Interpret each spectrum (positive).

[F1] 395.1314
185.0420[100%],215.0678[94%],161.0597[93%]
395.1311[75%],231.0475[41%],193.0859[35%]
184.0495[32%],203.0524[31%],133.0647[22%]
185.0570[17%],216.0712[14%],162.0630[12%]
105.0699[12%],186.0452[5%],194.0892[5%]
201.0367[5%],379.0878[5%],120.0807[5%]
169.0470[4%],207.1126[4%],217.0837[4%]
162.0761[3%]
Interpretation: Likely formula C17H24O9 ([M+Na]+, ion C17H24NaO9+). (p = 1.00). It comes off at 2.0 min.
Peaks:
  m/z 395.1311 C17H24NaO9+ (precursor)
  m/z 231.0475 C7H12NaO7+
  m/z 215.0678 C11H12NaO3+
  m/z 203.0524 C6H12NaO6+
  m/z 201.0367 C6H10NaO6+
  m/z 193.0859 C11H13O3+
  m/z 185.0570 C10H10NaO2+
  m/z 185.0420 C6H10NaO5+
  m/z 184.0495 C10H9NaO2+•
  m/z 161.0597 C10H9O2+
  m/z 133.0647 C9H9O+
  m/z 105.0699 C8H9+
Chance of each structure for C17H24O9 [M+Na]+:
  Isosyringin, COc1cc(C=CCOC2OC(CO)C(O)C(O)C2O)cc(OC)c1O, p=44%
  Syringin, COc1cc(C=CCO)cc(OC)c1OC1OC(CO)C(O)C(O)C1O, p=5%
  other, p=51%

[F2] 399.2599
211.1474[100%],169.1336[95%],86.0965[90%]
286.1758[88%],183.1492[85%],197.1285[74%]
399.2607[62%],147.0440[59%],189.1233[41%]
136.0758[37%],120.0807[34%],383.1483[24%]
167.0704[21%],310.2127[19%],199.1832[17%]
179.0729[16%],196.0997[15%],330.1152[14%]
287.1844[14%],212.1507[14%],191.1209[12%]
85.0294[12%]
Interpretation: Likely formula C19H34N4O5 ([M+H]+, ion C19H35N4O5+). Likely class: Polypeptides. (p = 1.00). It comes off at 2.1 min.
Peaks:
  m/z 399.2607 C19H35N4O5+ (precursor)
  m/z 310.2127 C16H28N3O3+ loss of C3H7NO2
  m/z 287.1844 C15H27O5+
  m/z 286.1758 C13H24N3O4+
  m/z 211.1474 C16H19+
  m/z 197.1285 C10H17N2O2+
  m/z 196.0997 C13H12N2+•
  m/z 189.1233 C8H17N2O3+
  m/z 183.1492 C10H19N2O+
  m/z 179.0729 C13H9N+•
  m/z 169.1336 C9H17N2O+
  m/z 167.0704 C9H11O3+
  m/z 147.0440 C9H7O2+
  m/z 136.0758 C8H10NO+
  m/z 120.0807 C8H10N+
  m/z 86.0965 C5H12N+
  m/z 85.0294 C4H5O2+
Chance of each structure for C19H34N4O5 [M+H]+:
  CCC(C)C(N)C(=O)N1CCCC1C(=O)NC(C(=O)NC(C)C(=O)O)C(C)C (in silico), p=7%
  CC(C)CC(N)C(=O)N1CCCC1C(=O)NC(C(=O)NC(C)C(=O)O)C(C)C (in silico), p=6%
  other, p=87%

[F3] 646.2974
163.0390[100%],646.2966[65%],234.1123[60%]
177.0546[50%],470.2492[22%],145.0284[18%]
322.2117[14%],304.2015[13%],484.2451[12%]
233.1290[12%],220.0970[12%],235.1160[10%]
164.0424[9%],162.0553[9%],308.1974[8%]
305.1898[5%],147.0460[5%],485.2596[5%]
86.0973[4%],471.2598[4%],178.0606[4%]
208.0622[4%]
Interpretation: Likely formula C32H43N3O11 ([M+H]+, ion C32H44N3O11+). (p = 0.99). It comes off at 2.1 min.
Peaks:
  m/z 646.2966 C32H44N3O11+ (precursor)
  m/z 484.2451 C26H34N3O6+
  m/z 471.2598 C24H39O9+
  m/z 470.2492 C22H36N3O8+
  m/z 322.2117 C17H28N3O3+
  m/z 308.1974 C16H26N3O3+
  m/z 305.1898 C22H25O+
  m/z 304.2015 C17H26N3O2+
  m/z 234.1123 C13H16NO3+
  m/z 233.1290 C13H17N2O2+
  m/z 220.0970 C12H14NO3+
  m/z 177.0546 C10H9O3+
  m/z 163.0390 C9H7O3+
  m/z 162.0553 C9H8NO2+
  m/z 145.0284 C9H5O2+
  m/z 86.0973 C5H12N+

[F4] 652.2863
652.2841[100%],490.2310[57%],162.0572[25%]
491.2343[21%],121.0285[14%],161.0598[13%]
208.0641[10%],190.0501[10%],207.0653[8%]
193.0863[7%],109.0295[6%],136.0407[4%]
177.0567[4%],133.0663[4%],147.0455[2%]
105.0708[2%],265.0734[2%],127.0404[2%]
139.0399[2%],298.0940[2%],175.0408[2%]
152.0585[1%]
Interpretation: Likely formula C32H43N3O10 ([M+Na]+, ion C32H43N3NaO10+). Likely class: Cinnamic acids and derivatives. Another ion of the same compound would help confirm this. (p = 0.91). It comes off at 2.2 min.
Peaks:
  m/z 652.2841 C32H43N3NaO10+ (precursor)
  m/z 490.2310 C26H33N3NaO5+
  m/z 208.0641 C13H8N2O+•
  m/z 207.0653 C11H11O4+
  m/z 193.0863 C11H13O3+
  m/z 190.0501 C10H8NO3+
  m/z 161.0598 C10H9O2+
  m/z 121.0285 C7H5O2+
  m/z 109.0295 C6H5O2+
  m/z 105.0708 C8H9+

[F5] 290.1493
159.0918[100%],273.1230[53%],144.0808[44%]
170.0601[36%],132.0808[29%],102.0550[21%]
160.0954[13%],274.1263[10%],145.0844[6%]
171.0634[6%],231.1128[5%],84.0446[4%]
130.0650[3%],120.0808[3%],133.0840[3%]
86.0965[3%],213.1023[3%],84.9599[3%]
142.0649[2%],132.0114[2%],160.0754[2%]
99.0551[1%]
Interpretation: Likely formula C15H19N3O3 ([M+H]+, ion C15H20N3O3+). Likely class: Carboxylic acids and derivatives. (p = 0.99). It comes off at 2.2 min.
Peaks:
  m/z 273.1230 C15H17N2O3+ loss of NH3
  m/z 231.1128 C13H15N2O2+ loss of C2H5NO
  m/z 170.0601 C11H8NO+
  m/z 159.0918 C10H11N2+
  m/z 144.0808 C10H10N+
  m/z 132.0808 C9H10N+
  m/z 102.0550 C4H8NO2+
Chance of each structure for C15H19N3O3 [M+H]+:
  CC(C)(NC(=O)C(N)Cc1c[nH]c2ccccc12)C(=O)O, p=21%
  COC(=O)C(C)NC(=O)C(N)Cc1c[nH]c2ccccc12, p=7%
  other, p=72%

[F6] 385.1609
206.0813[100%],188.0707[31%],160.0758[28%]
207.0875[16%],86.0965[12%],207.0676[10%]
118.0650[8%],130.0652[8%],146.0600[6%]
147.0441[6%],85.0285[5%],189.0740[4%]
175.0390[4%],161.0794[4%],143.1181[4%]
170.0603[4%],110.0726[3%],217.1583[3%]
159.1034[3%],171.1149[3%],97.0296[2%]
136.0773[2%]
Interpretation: Likely formula C17H21NO8 ([M+NH4]+, ion C17H25N2O8+). Likely class: Indoles and derivatives. (p = 0.96). It comes off at 2.2 min.
Peaks:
  m/z 207.0676 C14H9NO+•
  m/z 206.0813 C11H12NO3+
  m/z 188.0707 C11H10NO2+
  m/z 175.0390 C10H7O3+
  m/z 160.0758 C10H10NO+
  m/z 147.0441 C9H7O2+
  m/z 146.0600 C9H8NO+
  m/z 130.0652 C9H8N+
  m/z 118.0650 C8H8N+
  m/z 86.0965 C5H12N+
  m/z 85.0285 C4H5O2+
Chance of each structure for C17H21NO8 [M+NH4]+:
  O=C(O)C(Cc1c[nH]c2ccccc12)OC1OC(CO)C(O)C(O)C1O (in silico), p=12%
  other, p=88%

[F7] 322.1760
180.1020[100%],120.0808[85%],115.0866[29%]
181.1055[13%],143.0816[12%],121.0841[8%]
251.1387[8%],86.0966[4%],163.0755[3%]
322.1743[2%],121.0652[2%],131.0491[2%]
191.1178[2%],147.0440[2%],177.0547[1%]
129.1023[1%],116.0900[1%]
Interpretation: Likely formula C16H23N3O4 ([M+H]+, ion C16H24N3O4+). (p = 0.98). It comes off at 2.2 min.
Peaks:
  m/z 322.1743 C16H24N3O4+ (precursor)
  m/z 251.1387 C13H19N2O3+ loss of C3H5NO
  m/z 180.1020 C10H14NO2+
  m/z 143.0816 C6H11N2O2+
  m/z 120.0808 C8H10N+
  m/z 115.0866 C5H11N2O+
  m/z 86.0966 C5H12N+
Chance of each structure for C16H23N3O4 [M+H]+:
  COC(=O)C(Cc1ccccc1)NC(=O)C(C)NC(=O)C(C)N (in silico), p=21%
  other, p=79%

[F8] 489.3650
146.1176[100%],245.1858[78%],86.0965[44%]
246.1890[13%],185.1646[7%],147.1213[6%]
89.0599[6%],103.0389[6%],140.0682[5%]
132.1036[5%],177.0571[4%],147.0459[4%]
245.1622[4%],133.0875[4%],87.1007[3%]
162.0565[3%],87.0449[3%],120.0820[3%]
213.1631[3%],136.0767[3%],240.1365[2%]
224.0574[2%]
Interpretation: The ion is C24H49N4O6+. Likely class: Carboxylic acids and derivatives. (p = 0.99). It comes off at 2.3 min.
Peaks:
  m/z 245.1858 C12H25N2O3+
  m/z 185.1646 C10H21N2O+
  m/z 146.1176 C7H16NO2+
  m/z 103.0389 C4H7O3+
  m/z 86.0965 C5H12N+

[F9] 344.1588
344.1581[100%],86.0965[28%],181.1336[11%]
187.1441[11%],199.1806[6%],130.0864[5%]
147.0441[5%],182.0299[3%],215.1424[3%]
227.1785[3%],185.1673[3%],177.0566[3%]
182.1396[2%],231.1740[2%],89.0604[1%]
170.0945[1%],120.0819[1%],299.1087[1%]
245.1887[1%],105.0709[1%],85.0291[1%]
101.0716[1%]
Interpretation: Likely formula C16H23N3O4 ([M+Na]+, ion C16H23N3NaO4+). Another ion of the same compound would help confirm this. (p = 0.91). It comes off at 2.3 min.
Peaks:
  m/z 344.1581 C16H23N3NaO4+ (precursor)
  m/z 215.1424 C15H19O+
  m/z 187.1441 C9H19N2O2+
  m/z 181.1336 C10H17N2O+
  m/z 170.0945 C10H13NNa+
  m/z 147.0441 C9H7O2+
  m/z 130.0864 C6H12NO2+
  m/z 120.0819 C8H10N+
  m/z 86.0965 C5H12N+

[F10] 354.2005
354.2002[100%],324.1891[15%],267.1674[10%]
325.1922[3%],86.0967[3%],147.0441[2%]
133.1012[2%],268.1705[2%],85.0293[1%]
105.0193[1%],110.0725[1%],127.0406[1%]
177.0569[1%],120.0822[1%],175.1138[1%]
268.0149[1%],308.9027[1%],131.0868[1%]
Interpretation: Likely formula C15H29N3O5 ([M+Na]+, ion C15H29N3NaO5+). Another ion of the same compound would help confirm this. (p = 0.93). It comes off at 2.4 min.
Peaks:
  m/z 354.2002 C15H29N3NaO5+ (precursor)
  m/z 324.1891 C14H27N3NaO4+ loss of CH2O
  m/z 267.1674 C12H24N2NaO3+ loss of C3H5NO2
  m/z 147.0441 C9H7O2+
  m/z 133.1012 C10H13+
  m/z 105.0193 C3H5O4+
  m/z 86.0967 C5H12N+
  m/z 85.0293 C4H5O2+

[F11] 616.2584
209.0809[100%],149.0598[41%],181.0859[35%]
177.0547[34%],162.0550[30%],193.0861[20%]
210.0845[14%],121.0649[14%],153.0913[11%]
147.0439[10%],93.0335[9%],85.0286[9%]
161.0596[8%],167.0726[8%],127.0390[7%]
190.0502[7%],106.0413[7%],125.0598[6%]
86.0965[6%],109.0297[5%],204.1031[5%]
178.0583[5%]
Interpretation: The ion is C28H42NO14+. (p = 1.00). It comes off at 2.4 min.
Peaks:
  m/z 209.0809 C11H13O4+
  m/z 204.1031 C12H14NO2+
  m/z 193.0861 C11H13O3+
  m/z 190.0502 C10H8NO3+
  m/z 181.0859 C10H13O3+
  m/z 177.0547 C10H9O3+
  m/z 162.0550 C9H8NO2+
  m/z 161.0596 C10H9O2+
  m/z 153.0913 C9H13O2+
  m/z 149.0598 C9H9O2+
  m/z 147.0439 C9H7O2+
  m/z 127.0390 C6H7O3+
  m/z 125.0598 C7H9O2+
  m/z 121.0649 C8H9O+
  m/z 93.0335 C6H5O+
  m/z 85.0286 C4H5O2+

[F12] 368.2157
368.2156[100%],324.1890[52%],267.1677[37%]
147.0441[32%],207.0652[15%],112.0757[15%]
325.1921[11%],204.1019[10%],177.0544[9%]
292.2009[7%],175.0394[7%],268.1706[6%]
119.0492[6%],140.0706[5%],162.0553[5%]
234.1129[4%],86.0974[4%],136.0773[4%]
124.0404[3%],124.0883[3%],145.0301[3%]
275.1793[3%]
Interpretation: Likely formula C16H31N3O5 ([M+Na]+, ion C16H31N3NaO5+). (p = 0.91). It comes off at 2.4 min.
Peaks:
  m/z 368.2156 C16H31N3NaO5+ (precursor)
  m/z 324.1890 C14H27N3NaO4+ loss of C2H4O
  m/z 267.1677 C12H24N2NaO3+
  m/z 234.1129 C13H16NO3+
  m/z 177.0544 C10H9O3+
  m/z 175.0394 C10H7O3+
  m/z 162.0553 C9H8NO2+
  m/z 147.0441 C9H7O2+
  m/z 140.0706 C7H10NO2+
  m/z 124.0404 C6H6NO2+
  m/z 119.0492 C8H7O+
  m/z 112.0757 C6H10NO+
  m/z 86.0974 C5H12N+

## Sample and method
Organism or sample type: Zea mays
MS platform: Q-Exactive
Preparation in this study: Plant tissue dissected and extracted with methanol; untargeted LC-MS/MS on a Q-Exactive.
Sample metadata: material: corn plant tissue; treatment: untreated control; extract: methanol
Study: Corn-Bacillus Interaction V
MassIVE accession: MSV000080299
